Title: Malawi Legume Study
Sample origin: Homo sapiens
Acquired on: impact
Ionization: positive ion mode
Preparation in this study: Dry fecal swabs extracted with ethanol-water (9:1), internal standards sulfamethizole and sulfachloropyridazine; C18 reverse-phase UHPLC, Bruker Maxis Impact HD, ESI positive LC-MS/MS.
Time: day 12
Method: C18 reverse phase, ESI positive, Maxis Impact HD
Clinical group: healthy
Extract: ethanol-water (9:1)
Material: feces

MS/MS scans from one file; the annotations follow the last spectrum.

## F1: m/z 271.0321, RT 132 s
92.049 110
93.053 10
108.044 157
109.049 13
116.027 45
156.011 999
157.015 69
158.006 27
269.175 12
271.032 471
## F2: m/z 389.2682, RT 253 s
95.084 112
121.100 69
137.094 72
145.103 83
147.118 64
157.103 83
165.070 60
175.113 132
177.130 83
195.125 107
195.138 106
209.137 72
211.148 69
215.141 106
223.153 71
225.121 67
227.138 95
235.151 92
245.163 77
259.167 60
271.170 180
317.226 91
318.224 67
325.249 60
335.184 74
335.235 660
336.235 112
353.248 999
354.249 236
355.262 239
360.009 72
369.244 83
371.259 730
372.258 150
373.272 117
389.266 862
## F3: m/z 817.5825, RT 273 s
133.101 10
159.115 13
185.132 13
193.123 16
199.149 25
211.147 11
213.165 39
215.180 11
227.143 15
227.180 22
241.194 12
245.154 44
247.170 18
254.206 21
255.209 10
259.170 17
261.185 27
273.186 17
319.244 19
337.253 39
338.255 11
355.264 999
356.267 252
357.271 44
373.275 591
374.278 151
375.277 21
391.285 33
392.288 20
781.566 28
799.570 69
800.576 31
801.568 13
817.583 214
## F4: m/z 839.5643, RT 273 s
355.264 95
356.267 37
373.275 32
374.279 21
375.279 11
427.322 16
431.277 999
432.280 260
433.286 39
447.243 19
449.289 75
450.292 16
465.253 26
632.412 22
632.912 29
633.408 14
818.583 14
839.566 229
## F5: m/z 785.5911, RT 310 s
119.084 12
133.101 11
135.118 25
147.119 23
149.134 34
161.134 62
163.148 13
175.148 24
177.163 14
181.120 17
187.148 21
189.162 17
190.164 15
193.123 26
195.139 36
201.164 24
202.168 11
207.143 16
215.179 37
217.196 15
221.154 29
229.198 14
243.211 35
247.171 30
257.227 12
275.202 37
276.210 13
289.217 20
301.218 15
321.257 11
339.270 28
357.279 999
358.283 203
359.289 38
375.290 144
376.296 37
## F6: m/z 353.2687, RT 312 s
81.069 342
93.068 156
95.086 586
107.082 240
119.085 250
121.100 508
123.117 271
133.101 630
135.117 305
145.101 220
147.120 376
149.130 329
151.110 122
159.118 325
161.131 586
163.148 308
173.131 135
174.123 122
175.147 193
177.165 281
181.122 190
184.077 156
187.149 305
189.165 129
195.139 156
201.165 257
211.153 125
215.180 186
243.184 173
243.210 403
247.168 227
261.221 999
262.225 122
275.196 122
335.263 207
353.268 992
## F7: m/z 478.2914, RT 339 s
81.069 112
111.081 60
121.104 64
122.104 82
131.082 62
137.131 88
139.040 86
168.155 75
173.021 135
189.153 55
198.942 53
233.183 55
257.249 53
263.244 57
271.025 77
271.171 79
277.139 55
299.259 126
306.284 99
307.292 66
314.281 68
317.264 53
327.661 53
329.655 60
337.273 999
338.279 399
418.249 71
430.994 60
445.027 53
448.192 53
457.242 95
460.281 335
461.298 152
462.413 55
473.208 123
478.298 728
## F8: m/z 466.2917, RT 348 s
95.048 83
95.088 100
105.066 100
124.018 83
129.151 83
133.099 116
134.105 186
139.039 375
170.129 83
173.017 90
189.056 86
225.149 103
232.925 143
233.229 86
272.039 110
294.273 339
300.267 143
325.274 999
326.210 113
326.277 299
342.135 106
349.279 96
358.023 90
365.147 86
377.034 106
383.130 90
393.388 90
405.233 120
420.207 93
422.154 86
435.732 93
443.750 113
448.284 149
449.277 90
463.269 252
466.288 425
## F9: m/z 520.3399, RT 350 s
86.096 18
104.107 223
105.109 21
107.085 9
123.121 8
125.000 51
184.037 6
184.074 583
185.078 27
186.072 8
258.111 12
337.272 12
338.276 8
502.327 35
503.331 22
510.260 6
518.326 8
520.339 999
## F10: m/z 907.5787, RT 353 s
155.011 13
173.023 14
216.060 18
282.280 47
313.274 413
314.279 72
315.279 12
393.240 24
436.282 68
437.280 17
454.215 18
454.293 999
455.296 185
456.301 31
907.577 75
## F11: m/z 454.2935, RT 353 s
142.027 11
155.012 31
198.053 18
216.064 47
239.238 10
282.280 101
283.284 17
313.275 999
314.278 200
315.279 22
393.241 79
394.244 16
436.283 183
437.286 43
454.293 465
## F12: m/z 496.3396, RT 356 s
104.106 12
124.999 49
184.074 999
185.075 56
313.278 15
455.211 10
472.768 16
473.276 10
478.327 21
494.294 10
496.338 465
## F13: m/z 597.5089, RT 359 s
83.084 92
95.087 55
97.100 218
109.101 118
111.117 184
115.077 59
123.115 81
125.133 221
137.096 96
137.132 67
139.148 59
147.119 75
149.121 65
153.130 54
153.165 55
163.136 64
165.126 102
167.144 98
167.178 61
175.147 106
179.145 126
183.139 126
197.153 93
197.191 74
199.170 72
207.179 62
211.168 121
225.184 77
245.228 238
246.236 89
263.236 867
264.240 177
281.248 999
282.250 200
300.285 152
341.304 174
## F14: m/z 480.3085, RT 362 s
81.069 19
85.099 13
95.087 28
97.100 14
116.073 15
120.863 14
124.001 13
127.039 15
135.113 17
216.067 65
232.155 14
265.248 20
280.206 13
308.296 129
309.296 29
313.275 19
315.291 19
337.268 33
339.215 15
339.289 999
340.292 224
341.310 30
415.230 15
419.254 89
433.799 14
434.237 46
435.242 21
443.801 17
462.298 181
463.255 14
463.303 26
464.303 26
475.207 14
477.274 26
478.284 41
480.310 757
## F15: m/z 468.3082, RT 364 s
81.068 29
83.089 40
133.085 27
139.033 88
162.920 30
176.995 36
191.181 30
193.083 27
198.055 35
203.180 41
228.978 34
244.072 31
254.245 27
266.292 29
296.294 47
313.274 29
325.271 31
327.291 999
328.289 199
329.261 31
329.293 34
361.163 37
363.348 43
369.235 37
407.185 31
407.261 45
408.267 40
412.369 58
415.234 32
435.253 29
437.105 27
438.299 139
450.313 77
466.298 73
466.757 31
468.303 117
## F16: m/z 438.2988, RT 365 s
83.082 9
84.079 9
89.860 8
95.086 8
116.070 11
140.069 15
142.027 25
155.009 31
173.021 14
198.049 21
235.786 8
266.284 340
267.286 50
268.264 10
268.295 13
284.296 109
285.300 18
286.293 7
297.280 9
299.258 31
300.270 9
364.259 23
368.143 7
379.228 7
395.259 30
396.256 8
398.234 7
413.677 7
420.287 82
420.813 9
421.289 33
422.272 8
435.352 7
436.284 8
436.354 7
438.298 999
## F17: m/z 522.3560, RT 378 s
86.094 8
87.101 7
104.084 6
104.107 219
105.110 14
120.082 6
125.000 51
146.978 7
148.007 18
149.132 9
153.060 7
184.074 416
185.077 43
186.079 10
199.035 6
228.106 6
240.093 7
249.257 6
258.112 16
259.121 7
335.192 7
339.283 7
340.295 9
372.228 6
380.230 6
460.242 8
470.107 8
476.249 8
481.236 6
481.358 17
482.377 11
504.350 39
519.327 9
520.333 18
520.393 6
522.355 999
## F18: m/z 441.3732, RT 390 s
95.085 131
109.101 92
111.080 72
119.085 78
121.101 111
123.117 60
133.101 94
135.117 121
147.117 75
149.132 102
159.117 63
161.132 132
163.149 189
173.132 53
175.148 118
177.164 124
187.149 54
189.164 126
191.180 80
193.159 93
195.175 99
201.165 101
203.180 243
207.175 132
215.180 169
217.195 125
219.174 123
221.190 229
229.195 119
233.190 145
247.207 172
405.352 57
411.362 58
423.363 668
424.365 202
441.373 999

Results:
F1 (271.0321): sulfamethizole, C9H10N4O2S2, [M+H]+, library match (level 2). SMILES n1nc(NS(=O)(=O)c2ccc(N)cc2)sc1C. Compound class: Benzenoids > Benzene and substituted derivatives.
F2 (389.2682): The ion is C24H37O4+. Class: Steroids and steroid derivatives. Confidence 0.99.
Possible structures (probability): 0.25 3,12-Diketocholanic acid, CC(CCC(=O)O)C1CCC2C3CCC4CC(=O)CCC4(C)C3CC(=O)C12C as [M+H]+; 0.06 7-Ketodeoxycholic acid, CC(CCC(=O)O)C1CCC2C3C(=O)CC4CC(O)CCC4(C)C3CC(O)C12C as [M+H-H2O]+; 0.05 7alpha-hydroxy-3-oxochol-4-en-24-oate, CC(CCC(=O)O)C1CCC2C3C(O)CC4=CC(=O)CCC4(C)C3CCC12C as [M+H]+; 0.64 something else
F3 (817.5825): The ion is C48H81O10+. Class: Steroids and steroid derivatives.
Possible structures for C24H40O5 [2M+H]+ (probability): 0.30 cholic acid, CC(CCC(=O)O)C1CCC2C3C(O)CC4CC(O)CCC4(C)C3CC(O)C12C; 0.70 something else
F4 (839.5643): The ion is C48H80NaO10+. Class: Steroids and steroid derivatives. Confidence 1.00.
F5 (785.5911): The ion is C48H81O8+. Class: Steroids and steroid derivatives.
F6 (353.2687): The ion is C21H37O4+.
F7 (478.2914): Fragments are those of a lysophosphatidylethanolamine. Mass fits LPE 18:2, C23H44NO7P, as [M+H]+.
F8 (466.2917): Lipid: LPE 17:1 (C22H44NO7P, [M+H]+). The chain is known only by its carbons and double bonds.
F9 (520.3399): Level 3: LPC 18:2 | C26H50NO7P | [M+H]+. The chain is known only by its carbons and double bonds.
F10 (907.5787): The ion is C42H89N2O14P2+. Class: Glycerophospholipids.
F11 (454.2935): [M+H]+ of LPE 16:0, C21H44NO7P (rule-based lipid annotation). The spectrum gives chain length, not branching or attachment site.
F12 (496.3396): The ion is C24H51NO7P+. Class: Glycerophospholipids.
F13 (597.5089): The ion is C36H69O6+. Class: Fatty Acyls. Confidence 0.99.
F14 (480.3085): [M+H]+ of LPE 18:1, C23H46NO7P (rule-based lipid annotation). The chain is known only by its carbons and double bonds.
F15 (468.3082): lysophosphatidylethanolamine; LPE 17:0; C22H46NO7P; [M+H]+.
F16 (438.2988): The ion is C21H45NO6P+. Class: Glycerophospholipids. May be an in-source fragment. Confidence 0.99.
F17 (522.3560): LPC 18:1, C26H52NO7P, [M+H]+; lysophosphatidylcholine by its class-specific fragments. The chain is known only by its carbons and double bonds.
F18 (441.3732): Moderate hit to Soyaspongenol C, CC1(C)C=CC2(C)CCC3(C)C(=CCC4C5(C)CCC(O)C(C)(CO)C5CCC43C)C2C1; C30H48O2 as [M+H]+. The formula is firmer than the structure. Compound class: Lipids and lipid-like molecules / Prenol lipids.
